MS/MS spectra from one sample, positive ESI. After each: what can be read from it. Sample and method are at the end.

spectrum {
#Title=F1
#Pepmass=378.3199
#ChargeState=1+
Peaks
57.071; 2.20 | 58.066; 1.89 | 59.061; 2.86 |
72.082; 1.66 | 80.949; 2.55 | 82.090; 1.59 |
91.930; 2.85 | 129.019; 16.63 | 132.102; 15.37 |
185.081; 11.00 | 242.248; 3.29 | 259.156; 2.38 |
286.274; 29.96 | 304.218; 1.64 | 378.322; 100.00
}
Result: Ion C20H44NO5+, likely [M]+ of C20H44NO5; structure open. Class: Organonitrogen compounds. It comes off at 139 s.
Candidates for C20H44NO5 [M]+, with the chance of each: CCCCCCCCCCCC[N+](CCO)(CC(O)CO)CC(O)CO (in silico) 0.19 | something else 0.81
Peak formulas, by exact mass: 378.322 precursor | 286.274 C17H36NO2+ (loss of C3H8O3) | 242.248 C15H32NO+ | 132.102 C6H14NO2+ | 72.082 C4H10N+ | 58.066 C3H8N+ | 57.071 C4H9+

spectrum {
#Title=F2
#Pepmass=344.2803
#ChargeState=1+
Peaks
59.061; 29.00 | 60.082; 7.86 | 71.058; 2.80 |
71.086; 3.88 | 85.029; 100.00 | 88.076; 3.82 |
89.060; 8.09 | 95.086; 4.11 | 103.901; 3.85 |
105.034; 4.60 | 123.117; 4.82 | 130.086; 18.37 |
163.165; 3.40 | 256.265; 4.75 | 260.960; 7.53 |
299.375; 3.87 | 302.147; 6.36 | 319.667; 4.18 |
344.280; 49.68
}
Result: Composition C19H38NO4+; not identified further. Class: Fatty Acyls. It comes off at 148 s.
Peak formulas, by exact mass: 344.280 precursor | 256.265 C16H34NO+ (loss of C3H4O3) | 130.086 C6H12NO2+ | 123.117 C9H15+ | 105.034 C7H5O+ | 95.086 C7H11+ | 85.029 C4H5O2+ | 60.082 C3H10N+

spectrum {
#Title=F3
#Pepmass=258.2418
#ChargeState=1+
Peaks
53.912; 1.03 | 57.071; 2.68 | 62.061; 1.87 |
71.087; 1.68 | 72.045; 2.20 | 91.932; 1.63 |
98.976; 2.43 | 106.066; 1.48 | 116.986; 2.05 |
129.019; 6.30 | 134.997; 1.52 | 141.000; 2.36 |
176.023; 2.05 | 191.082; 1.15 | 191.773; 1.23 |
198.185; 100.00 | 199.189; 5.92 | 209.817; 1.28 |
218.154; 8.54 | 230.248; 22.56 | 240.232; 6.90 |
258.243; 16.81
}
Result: Ion C15H32NO2+, likely [M+H]+ of C15H31NO2; structure open. It comes off at 202 s.
Peak formulas, by exact mass: 258.243 precursor | 240.232 C15H30NO+ (loss of H2O) | 230.248 C14H32NO+ (loss of CO) | 198.185 C12H24NO+ (loss of C3H8O)

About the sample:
Source: Homo sapiens
Instrument: Q-Exactive
Preparation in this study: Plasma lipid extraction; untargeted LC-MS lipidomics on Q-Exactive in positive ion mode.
Method: positive mode LC-MS, Q-Exactive
Clinical group: early-stage lung cancer
Material: plasma
Project: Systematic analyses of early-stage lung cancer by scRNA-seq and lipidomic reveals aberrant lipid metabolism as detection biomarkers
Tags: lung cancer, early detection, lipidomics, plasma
